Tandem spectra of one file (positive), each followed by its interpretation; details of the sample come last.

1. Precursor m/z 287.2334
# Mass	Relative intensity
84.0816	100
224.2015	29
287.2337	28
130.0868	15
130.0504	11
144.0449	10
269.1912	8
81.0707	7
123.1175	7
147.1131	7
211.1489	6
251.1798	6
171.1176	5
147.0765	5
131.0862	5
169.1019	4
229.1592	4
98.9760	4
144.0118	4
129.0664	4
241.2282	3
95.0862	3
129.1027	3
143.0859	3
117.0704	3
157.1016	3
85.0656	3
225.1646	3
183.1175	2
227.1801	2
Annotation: Likely formula C15H30N2O3 ([M+H]+, ion C15H31N2O3+). Estimated probability 0.93. RT = 691 s.
Fragment ions: 81.0707 = C6H9+; 84.0816 = C5H10N+; 123.1175 = C9H15+ (loss of C6H16N2O3); 130.0504 = C5H8NO3+ (loss of C10H23N); 130.0868 = C6H12NO2+ (loss of C9H19NO); 131.0862 = C10H11+ (loss of C5H20N2O3); 147.0765 = C5H11N2O3+ (loss of C10H20); 147.1131 = C6H15N2O2+ (loss of C9H16O); 224.2015 = C14H26NO+ (loss of CH5NO2); 287.2337 = C15H31N2O3+ precursor
Possible structures for C15H30N2O3 [M+H]+ (probability): 2-amino-6-(nonanoylamino)hexanoic acid, CCCCCCCCC(=O)NCCCCC(N)C(=O)O (in silico), p=0.10; CC(C)CCCCCC(=O)NC(CCCCN)C(=O)O (in silico), p=0.06; Lys-C9:0, CCCCCCCCC(=O)NC(CCCCN)C(=O)O (in silico), p=0.04; other, p=0.80

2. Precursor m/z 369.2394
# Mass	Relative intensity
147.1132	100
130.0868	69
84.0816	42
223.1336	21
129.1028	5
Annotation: Likely formula C19H32N2O5 ([M+H]+, ion C19H33N2O5+). Estimated probability 0.86. RT = 689 s.
Fragment ions: 84.0816 = C5H10N+; 129.1028 = C6H13N2O+; 130.0868 = C6H12NO2+; 147.1132 = C6H15N2O2+; 223.1336 = C13H19O3+ (loss of C6H14N2O2)

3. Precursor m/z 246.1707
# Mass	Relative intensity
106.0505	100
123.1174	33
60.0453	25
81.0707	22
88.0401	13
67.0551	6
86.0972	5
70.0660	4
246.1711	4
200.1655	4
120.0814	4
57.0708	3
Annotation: The ion is C12H24NO4+. Class: Carboxylic acids and derivatives. Estimated probability 1.00. RT = 716 s.
Fragment ions: 60.0453 = C2H6NO+ (loss of C10H18O3); 67.0551 = C5H7+ (loss of C7H17NO4); 70.0660 = C4H8N+ (loss of C8H16O4); 81.0707 = C6H9+ (loss of C6H15NO4); 86.0972 = C5H12N+ (loss of C7H12O4); 88.0401 = C3H6NO2+ (loss of C9H18O2); 106.0505 = C3H8NO3+ (loss of C9H16O); 123.1174 = C9H15+ (loss of C3H9NO4); 246.1711 = C12H24NO4+ precursor

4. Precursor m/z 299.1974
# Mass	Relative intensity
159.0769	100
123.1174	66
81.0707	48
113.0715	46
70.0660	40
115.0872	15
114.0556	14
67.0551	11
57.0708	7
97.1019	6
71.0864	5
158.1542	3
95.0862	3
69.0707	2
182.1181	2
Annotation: The ion is C15H27N2O4+. Class: Carboxylic acids and derivatives. Estimated probability 0.95. RT = 705 s.
Fragment ions: 57.0708 = C4H9+; 67.0551 = C5H7+; 70.0660 = C4H8N+; 71.0864 = C5H11+; 81.0707 = C6H9+; 97.1019 = C7H13+; 113.0715 = C5H9N2O+ (loss of C10H18O3); 114.0556 = C5H8NO2+ (loss of C10H19NO2); 115.0872 = C5H11N2O+ (loss of C10H16O3); 123.1174 = C9H15+ (loss of C6H12N2O4); 159.0769 = C6H11N2O3+ (loss of C9H16O)

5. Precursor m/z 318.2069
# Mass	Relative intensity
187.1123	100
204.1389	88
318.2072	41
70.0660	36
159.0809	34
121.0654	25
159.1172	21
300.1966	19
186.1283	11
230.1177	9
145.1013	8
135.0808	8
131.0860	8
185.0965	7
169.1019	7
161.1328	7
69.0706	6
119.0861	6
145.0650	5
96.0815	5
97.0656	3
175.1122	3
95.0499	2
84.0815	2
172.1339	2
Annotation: The ion is C19H28NO3+. Estimated probability 1.00. RT = 698 s.
Fragment ions: 69.0706 = C5H9+; 70.0660 = C4H8N+; 96.0815 = C6H10N+; 119.0861 = C9H11+ (loss of C10H17NO3); 121.0654 = C8H9O+ (loss of C11H19NO2); 131.0860 = C10H11+ (loss of C9H17NO3); 135.0808 = C9H11O+ (loss of C10H17NO2); 145.0650 = C10H9O+ (loss of C9H19NO2); 145.1013 = C11H13+ (loss of C8H15NO3); 159.0809 = C11H11O+ (loss of C8H17NO2); 159.1172 = C12H15+ (loss of C7H13NO3); 161.1328 = C12H17+ (loss of C7H11NO3); 169.1019 = C13H13+ (loss of C6H15NO3); 185.0965 = C13H13O+ (loss of C6H15NO2); 186.1283 = C13H16N+ (loss of C6H12O3); 187.1123 = C13H15O+ (loss of C6H13NO2); 204.1389 = C13H18NO+ (loss of C6H10O2); 230.1177 = C14H16NO2+ (loss of C5H12O); 300.1966 = C19H26NO2+ (loss of H2O); 318.2072 = C19H28NO3+ precursor

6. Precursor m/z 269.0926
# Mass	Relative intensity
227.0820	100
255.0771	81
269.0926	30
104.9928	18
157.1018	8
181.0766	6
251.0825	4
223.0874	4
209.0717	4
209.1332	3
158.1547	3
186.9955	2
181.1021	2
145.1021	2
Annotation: The ion is C15H13N2O3+. Class: Harmala alkaloids. Estimated probability 1.00. RT = 701 s.
Fragment ions: 157.1018 = C12H13+ (loss of C3N2O3); 181.0766 = C12H9N2+ (loss of C3H4O3); 227.0820 = C13H11N2O2+ (loss of C2H2O); 251.0825 = C15H11N2O2+ (loss of H2O); 255.0771 = C14H11N2O3+ (loss of CH2); 269.0926 = C15H13N2O3+ precursor

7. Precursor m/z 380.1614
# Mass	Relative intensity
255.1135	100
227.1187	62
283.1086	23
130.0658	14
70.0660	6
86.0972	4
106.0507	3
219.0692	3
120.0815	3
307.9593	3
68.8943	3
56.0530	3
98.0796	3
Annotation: The ion is C21H22N3O4+. Estimated probability 0.97. RT = 691 s.
Fragment ions: 70.0660 = C4H8N+; 130.0658 = C9H8N+; 227.1187 = C14H15N2O+ (loss of C7H7NO3); 255.1135 = C15H15N2O2+ (loss of C6H7NO2); 283.1086 = C16H15N2O3+ (loss of C5H7NO)

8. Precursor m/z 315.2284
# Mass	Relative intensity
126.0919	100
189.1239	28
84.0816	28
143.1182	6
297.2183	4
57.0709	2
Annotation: Likely formula C16H30N2O4 ([M+H]+, ion C16H31N2O4+). Estimated probability 0.99. RT = 700 s.
Fragment ions: 84.0816 = C5H10N+; 126.0919 = C7H12NO+ (loss of C9H19NO3); 143.1182 = C7H15N2O+ (loss of C9H16O3); 189.1239 = C8H17N2O3+ (loss of C8H14O); 297.2183 = C16H29N2O3+ (loss of H2O)
Possible structures for C16H30N2O4 [M+H]+ (probability): CCCCCCCC(=O)NC(CCCCNC(C)=O)C(=O)O (in silico), p=0.20; CCCCCCCC(=O)NCCCCC(NC(C)=O)C(=O)O (in silico), p=0.04; other, p=0.76

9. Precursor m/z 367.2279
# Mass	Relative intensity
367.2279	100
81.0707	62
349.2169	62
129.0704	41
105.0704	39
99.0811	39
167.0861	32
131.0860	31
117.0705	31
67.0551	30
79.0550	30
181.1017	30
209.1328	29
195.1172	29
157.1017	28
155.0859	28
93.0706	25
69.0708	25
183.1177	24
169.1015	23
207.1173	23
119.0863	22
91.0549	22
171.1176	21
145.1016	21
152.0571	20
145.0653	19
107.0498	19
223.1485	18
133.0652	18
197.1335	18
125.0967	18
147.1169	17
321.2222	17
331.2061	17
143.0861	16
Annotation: The ion is C24H31O3+. Estimated probability 1.00. RT = 710 s.
Fragment ions: 67.0551 = C5H7+; 69.0708 = C5H9+; 79.0550 = C6H7+; 81.0707 = C6H9+; 91.0549 = C7H7+; 93.0706 = C7H9+; 99.0811 = C6H11O+; 105.0704 = C8H9+; 107.0498 = C7H7O+; 117.0705 = C9H9+; 119.0863 = C9H11+; 125.0967 = C8H13O+; 129.0704 = C10H9+; 131.0860 = C10H11+; 133.0652 = C9H9O+; 143.0861 = C11H11+; 145.0653 = C10H9O+; 145.1016 = C11H13+; 147.1169 = C11H15+; 155.0859 = C12H11+; 157.1017 = C12H13+; 167.0861 = C13H11+; 169.1015 = C13H13+ (loss of C11H18O3); 171.1176 = C13H15+ (loss of C11H16O3); 181.1017 = C14H13+ (loss of C10H18O3); 183.1177 = C14H15+ (loss of C10H16O3); 195.1172 = C15H15+ (loss of C9H16O3); 197.1335 = C15H17+ (loss of C9H14O3); 207.1173 = C16H15+ (loss of C8H16O3); 209.1328 = C16H17+ (loss of C8H14O3); 223.1485 = C17H19+ (loss of C7H12O3); 321.2222 = C23H29O+ (loss of CH2O2); 331.2061 = C24H27O+ (loss of 2 H2O); 349.2169 = C24H29O2+ (loss of H2O); 367.2279 = C24H31O3+ precursor
Possible structures (probability): Drospirenone, CC12CCC(=O)C=C1C1CC1C1C2CCC2(C)C1C1CC1C21CCC(=O)O1 as [M+H]+, p=0.27; 7,13-epoxyl-macrolactin A, CC1CCCC=CC=CC(O)CC2CC=CC=CC(CC=CC=CC(=O)O1)O2 as [M+H-H2O]+, p=0.04; other, p=0.69

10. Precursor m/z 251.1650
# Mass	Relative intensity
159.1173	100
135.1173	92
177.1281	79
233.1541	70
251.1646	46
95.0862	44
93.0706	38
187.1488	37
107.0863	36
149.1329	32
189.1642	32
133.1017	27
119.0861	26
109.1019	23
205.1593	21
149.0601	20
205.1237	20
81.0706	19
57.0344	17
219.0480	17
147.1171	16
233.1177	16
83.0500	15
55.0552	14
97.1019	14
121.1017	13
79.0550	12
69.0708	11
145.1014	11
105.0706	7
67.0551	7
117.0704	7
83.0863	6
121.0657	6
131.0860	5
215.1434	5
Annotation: The ion is C15H23O3+. Estimated probability 1.00. RT = 711 s.
Fragment ions: 55.0552 = C4H7+ (loss of C11H16O3); 57.0344 = C3H5O+ (loss of C12H18O2); 67.0551 = C5H7+ (loss of C10H16O3); 69.0708 = C5H9+ (loss of C10H14O3); 79.0550 = C6H7+ (loss of C9H16O3); 81.0706 = C6H9+ (loss of C9H14O3); 83.0500 = C5H7O+ (loss of C10H16O2); 83.0863 = C6H11+ (loss of C9H12O3); 93.0706 = C7H9+ (loss of C8H14O3); 95.0862 = C7H11+ (loss of C8H12O3); 97.1019 = C7H13+ (loss of C8H10O3); 105.0706 = C8H9+ (loss of C7H14O3); 107.0863 = C8H11+ (loss of C7H12O3); 109.1019 = C8H13+ (loss of C7H10O3); 117.0704 = C9H9+ (loss of C6H14O3); 119.0861 = C9H11+ (loss of C6H12O3); 121.0657 = C8H9O+ (loss of C7H14O2); 121.1017 = C9H13+ (loss of C6H10O3); 131.0860 = C10H11+ (loss of C5H12O3); 133.1017 = C10H13+ (loss of C5H10O3); 135.1173 = C10H15+ (loss of C5H8O3); 145.1014 = C11H13+ (loss of C4H10O3); 147.1171 = C11H15+ (loss of C4H8O3); 149.0601 = C9H9O2+ (loss of C6H14O); 149.1329 = C11H17+ (loss of C4H6O3); 159.1173 = C12H15+ (loss of C3H8O3); 177.1281 = C12H17O+ (loss of C3H6O2); 187.1488 = C14H19+ (loss of CH2O2 + H2O); 189.1642 = C14H21+ (loss of CH2O3); 205.1237 = C13H17O2+ (loss of C2H6O); 205.1593 = C14H21O+ (loss of CH2O2); 215.1434 = C15H19O+ (loss of 2 H2O); 233.1541 = C15H21O2+ (loss of H2O); 251.1646 = C15H23O3+ precursor

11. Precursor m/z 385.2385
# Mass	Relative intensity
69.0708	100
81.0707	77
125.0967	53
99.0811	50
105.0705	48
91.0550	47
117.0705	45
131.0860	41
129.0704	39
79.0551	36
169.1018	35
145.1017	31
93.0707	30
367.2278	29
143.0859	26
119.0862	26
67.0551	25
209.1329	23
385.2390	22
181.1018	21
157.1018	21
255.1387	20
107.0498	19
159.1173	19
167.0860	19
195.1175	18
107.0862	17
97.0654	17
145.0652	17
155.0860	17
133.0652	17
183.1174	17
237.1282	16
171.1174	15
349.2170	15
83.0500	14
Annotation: The ion is C24H33O4+. Estimated probability 1.00. RT = 708 s.
Fragment ions: 67.0551 = C5H7+; 69.0708 = C5H9+; 79.0551 = C6H7+; 81.0707 = C6H9+; 83.0500 = C5H7O+; 91.0550 = C7H7+; 93.0707 = C7H9+; 97.0654 = C6H9O+; 99.0811 = C6H11O+; 105.0705 = C8H9+; 107.0498 = C7H7O+; 107.0862 = C8H11+; 117.0705 = C9H9+; 119.0862 = C9H11+; 125.0967 = C8H13O+; 129.0704 = C10H9+; 131.0860 = C10H11+; 133.0652 = C9H9O+; 143.0859 = C11H11+; 145.0652 = C10H9O+; 145.1017 = C11H13+; 155.0860 = C12H11+; 157.1018 = C12H13+; 159.1173 = C12H15+; 167.0860 = C13H11+; 169.1018 = C13H13+; 171.1174 = C13H15+; 181.1018 = C14H13+; 183.1174 = C14H15+; 195.1175 = C15H15+ (loss of C9H18O4); 209.1329 = C16H17+ (loss of C8H16O4); 237.1282 = C17H17O+ (loss of C7H16O3); 255.1387 = C17H19O2+ (loss of C7H14O2); 349.2170 = C24H29O2+ (loss of 2 H2O); 367.2278 = C24H31O3+ (loss of H2O); 385.2390 = C24H33O4+ precursor

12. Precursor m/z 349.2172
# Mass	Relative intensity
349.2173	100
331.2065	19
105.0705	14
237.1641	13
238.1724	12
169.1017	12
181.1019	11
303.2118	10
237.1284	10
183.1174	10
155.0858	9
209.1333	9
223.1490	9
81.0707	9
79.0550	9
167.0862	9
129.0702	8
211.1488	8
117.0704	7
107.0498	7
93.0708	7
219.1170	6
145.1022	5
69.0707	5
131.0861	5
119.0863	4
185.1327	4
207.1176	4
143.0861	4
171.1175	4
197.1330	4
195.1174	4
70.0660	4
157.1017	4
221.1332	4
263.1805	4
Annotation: The ion is best explained as C24H29O2+. RT = 716 s.
Fragment ions: 69.0707 = C5H9+; 79.0550 = C6H7+; 81.0707 = C6H9+; 93.0708 = C7H9+; 105.0705 = C8H9+; 107.0498 = C7H7O+; 117.0704 = C9H9+; 119.0863 = C9H11+; 129.0702 = C10H9+; 131.0861 = C10H11+; 143.0861 = C11H11+; 145.1022 = C11H13+; 155.0858 = C12H11+ (loss of C12H18O2); 157.1017 = C12H13+ (loss of C12H16O2); 167.0862 = C13H11+ (loss of C11H18O2); 169.1017 = C13H13+ (loss of C11H16O2); 171.1175 = C13H15+ (loss of C11H14O2); 181.1019 = C14H13+ (loss of C10H16O2); 183.1174 = C14H15+ (loss of C10H14O2); 185.1327 = C14H17+ (loss of C10H12O2); 195.1174 = C15H15+ (loss of C9H14O2); 197.1330 = C15H17+ (loss of C9H12O2); 207.1176 = C16H15+ (loss of C8H14O2); 209.1333 = C16H17+ (loss of C8H12O2); 211.1488 = C16H19+ (loss of C8H10O2); 219.1170 = C17H15+ (loss of C7H14O2); 221.1332 = C17H17+ (loss of C7H12O2); 223.1490 = C17H19+ (loss of C7H10O2); 237.1284 = C17H17O+ (loss of C7H12O); 237.1641 = C18H21+ (loss of C6H8O2); 238.1724 = C18H22+•; 263.1805 = C20H23+ (loss of C4H6O2); 303.2118 = C23H27+ (loss of CH2O2); 331.2065 = C24H27O+ (loss of H2O); 349.2173 = C24H29O2+ precursor

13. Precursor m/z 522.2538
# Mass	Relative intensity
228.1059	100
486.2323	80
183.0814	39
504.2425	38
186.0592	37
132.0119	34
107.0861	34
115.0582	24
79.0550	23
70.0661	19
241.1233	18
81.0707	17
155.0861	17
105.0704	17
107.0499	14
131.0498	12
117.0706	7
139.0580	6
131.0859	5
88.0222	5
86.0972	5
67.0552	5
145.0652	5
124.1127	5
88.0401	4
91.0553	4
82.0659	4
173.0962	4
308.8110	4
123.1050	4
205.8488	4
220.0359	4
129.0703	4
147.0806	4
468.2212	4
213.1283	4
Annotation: The ion is C27H40NO7S+. Estimated probability 0.95. RT = 709 s.
Fragment ions: 67.0552 = C5H7+; 70.0661 = C4H8N+; 79.0550 = C6H7+; 81.0707 = C6H9+; 82.0659 = C5H8N+; 86.0972 = C5H12N+; 88.0222 = C3H6NS+; 88.0401 = C3H6NO2+; 91.0553 = C7H7+; 105.0704 = C8H9+; 107.0499 = C7H7O+; 107.0861 = C8H11+; 115.0582 = C6H11S+; 117.0706 = C9H9+; 124.1127 = C8H14N+; 131.0498 = C9H7O+; 131.0859 = C10H11+; 132.0119 = C4H6NO2S+; 139.0580 = C8H11S+; 145.0652 = C10H9O+; 155.0861 = C12H11+; 173.0962 = C12H13O+; 183.0814 = C13H11O+; 186.0592 = C8H12NO2S+; 228.1059 = C11H18NO2S+; 241.1233 = C16H17O2+; 486.2323 = C27H36NO5S+ (loss of 2 H2O); 504.2425 = C27H38NO6S+ (loss of H2O)

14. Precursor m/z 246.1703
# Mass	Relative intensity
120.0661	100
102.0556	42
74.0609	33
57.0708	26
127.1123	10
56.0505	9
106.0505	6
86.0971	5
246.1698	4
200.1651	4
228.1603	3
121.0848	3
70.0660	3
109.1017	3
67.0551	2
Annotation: The ion is C12H24NO4+. Estimated probability 1.00. RT = 695 s.
Fragment ions: 56.0505 = C3H6N+ (loss of C9H18O4); 57.0708 = C4H9+ (loss of C8H15NO4); 74.0609 = C3H8NO+ (loss of C9H16O3); 86.0971 = C5H12N+ (loss of C7H12O4); 102.0556 = C4H8NO2+ (loss of C8H16O2); 106.0505 = C3H8NO3+ (loss of C9H16O); 120.0661 = C4H10NO3+ (loss of C8H14O); 127.1123 = C8H15O+ (loss of C4H9NO3); 246.1698 = C12H24NO4+ precursor

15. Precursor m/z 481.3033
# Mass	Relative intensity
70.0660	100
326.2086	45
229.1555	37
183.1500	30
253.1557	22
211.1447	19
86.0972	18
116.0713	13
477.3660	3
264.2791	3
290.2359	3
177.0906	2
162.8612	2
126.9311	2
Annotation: Likely formula C24H40N4O6 ([M+H]+, ion C24H41N4O6+). Estimated probability 0.99. RT = 688 s.
Fragment ions: 70.0660 = C4H8N+; 86.0972 = C5H12N+; 116.0713 = C5H10NO2+; 183.1500 = C10H19N2O+; 211.1447 = C11H19N2O2+; 229.1555 = C11H21N2O3+; 253.1557 = C13H21N2O3+; 326.2086 = C16H28N3O4+ (loss of C8H13NO2)

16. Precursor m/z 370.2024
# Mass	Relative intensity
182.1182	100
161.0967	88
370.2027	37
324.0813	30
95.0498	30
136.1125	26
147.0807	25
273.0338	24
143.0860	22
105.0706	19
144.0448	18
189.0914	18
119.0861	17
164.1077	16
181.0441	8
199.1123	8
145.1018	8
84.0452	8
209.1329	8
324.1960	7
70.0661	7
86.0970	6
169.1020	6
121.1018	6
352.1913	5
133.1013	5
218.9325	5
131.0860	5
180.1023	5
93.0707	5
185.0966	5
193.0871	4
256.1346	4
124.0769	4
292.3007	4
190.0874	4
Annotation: The ion is C22H28NO4+. Estimated probability 1.00. RT = 707 s.
Fragment ions: 70.0661 = C4H8N+; 84.0452 = C4H6NO+; 86.0970 = C5H12N+; 93.0707 = C7H9+; 95.0498 = C6H7O+; 105.0706 = C8H9+; 119.0861 = C9H11+; 121.1018 = C9H13+; 124.0769 = C7H10NO+; 131.0860 = C10H11+; 133.1013 = C10H13+; 136.1125 = C9H14N+; 143.0860 = C11H11+; 144.0448 = C9H6NO+; 145.1018 = C11H13+; 147.0807 = C10H11O+; 161.0967 = C11H13O+; 164.1077 = C10H14NO+; 169.1020 = C13H13+; 180.1023 = C10H14NO2+ (loss of C12H14O2); 182.1182 = C10H16NO2+ (loss of C12H12O2); 185.0966 = C13H13O+ (loss of C9H15NO3); 189.0914 = C12H13O2+ (loss of C10H15NO2); 193.0871 = C11H13O3+ (loss of C11H15NO); 199.1123 = C14H15O+ (loss of C8H13NO3); 209.1329 = C16H17+ (loss of C6H11NO4); 256.1346 = C16H18NO2+ (loss of C6H10O2); 324.1960 = C21H26NO2+ (loss of CH2O2); 352.1913 = C22H26NO3+ (loss of H2O); 370.2027 = C22H28NO4+ precursor

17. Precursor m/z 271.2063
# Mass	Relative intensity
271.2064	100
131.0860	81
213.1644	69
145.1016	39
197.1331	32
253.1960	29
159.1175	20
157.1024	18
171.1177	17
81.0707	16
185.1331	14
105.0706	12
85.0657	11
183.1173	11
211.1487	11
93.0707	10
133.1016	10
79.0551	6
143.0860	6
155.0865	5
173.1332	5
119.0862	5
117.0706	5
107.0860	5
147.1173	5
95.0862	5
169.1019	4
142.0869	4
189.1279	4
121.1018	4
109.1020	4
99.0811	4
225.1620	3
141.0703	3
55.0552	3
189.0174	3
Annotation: The ion is C19H27O+. Estimated probability 1.00. RT = 701 s.
Fragment ions: 79.0551 = C6H7+ (loss of C13H20O); 81.0707 = C6H9+ (loss of C13H18O); 85.0657 = C5H9O+ (loss of C14H18); 93.0707 = C7H9+ (loss of C12H18O); 95.0862 = C7H11+ (loss of C12H16O); 99.0811 = C6H11O+ (loss of C13H16); 105.0706 = C8H9+ (loss of C11H18O); 107.0860 = C8H11+ (loss of C11H16O); 109.1020 = C8H13+ (loss of C11H14O); 117.0706 = C9H9+ (loss of C10H18O); 119.0862 = C9H11+ (loss of C10H16O); 121.1018 = C9H13+ (loss of C10H14O); 131.0860 = C10H11+ (loss of C9H16O); 133.1016 = C10H13+ (loss of C9H14O); 141.0703 = C11H9+ (loss of C8H18O); 143.0860 = C11H11+ (loss of C8H16O); 145.1016 = C11H13+ (loss of C8H14O); 147.1173 = C11H15+ (loss of C8H12O); 155.0865 = C12H11+ (loss of C7H16O); 157.1024 = C12H13+ (loss of C7H14O); 159.1175 = C12H15+ (loss of C7H12O); 169.1019 = C13H13+ (loss of C6H14O); 171.1177 = C13H15+ (loss of C6H12O); 173.1332 = C13H17+ (loss of C6H10O); 183.1173 = C14H15+ (loss of C5H12O); 185.1331 = C14H17+ (loss of C5H10O); 189.1279 = C13H17O+ (loss of C6H10); 197.1331 = C15H17+ (loss of C4H10O); 211.1487 = C16H19+ (loss of C3H8O); 213.1644 = C16H21+ (loss of C3H6O); 253.1960 = C19H25+ (loss of H2O); 271.2064 = C19H27O+ precursor

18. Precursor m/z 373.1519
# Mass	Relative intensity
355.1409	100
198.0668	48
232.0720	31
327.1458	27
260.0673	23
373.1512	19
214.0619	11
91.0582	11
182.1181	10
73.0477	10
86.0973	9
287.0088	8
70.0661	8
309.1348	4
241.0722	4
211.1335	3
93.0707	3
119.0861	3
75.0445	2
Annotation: Likely formula C18H20N4O5 ([M+H]+, ion C18H21N4O5+). Estimated probability 0.91. RT = 712 s.
Fragment ions: 70.0661 = C4H8N+; 86.0973 = C5H12N+; 182.1181 = C10H16NO2+ (loss of C8H5N3O3); 198.0668 = C11H8N3O+ (loss of C7H13NO4); 214.0619 = C11H8N3O2+ (loss of C7H13NO3); 232.0720 = C11H10N3O3+ (loss of C7H11NO2); 260.0673 = C12H10N3O4+ (loss of C6H11NO); 327.1458 = C17H19N4O3+ (loss of CH2O2); 355.1409 = C18H19N4O4+ (loss of H2O); 373.1512 = C18H21N4O5+ precursor

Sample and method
Source: Bacillus amyloliquefaciens
MS platform: Q Exactive
Preparation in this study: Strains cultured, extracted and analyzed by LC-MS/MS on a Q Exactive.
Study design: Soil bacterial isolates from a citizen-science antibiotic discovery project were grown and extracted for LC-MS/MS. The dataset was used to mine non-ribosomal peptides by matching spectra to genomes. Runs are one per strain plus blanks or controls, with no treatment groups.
Strain: GZYCT-4
Dataset: Tiny Earth JGI strains Batch 1
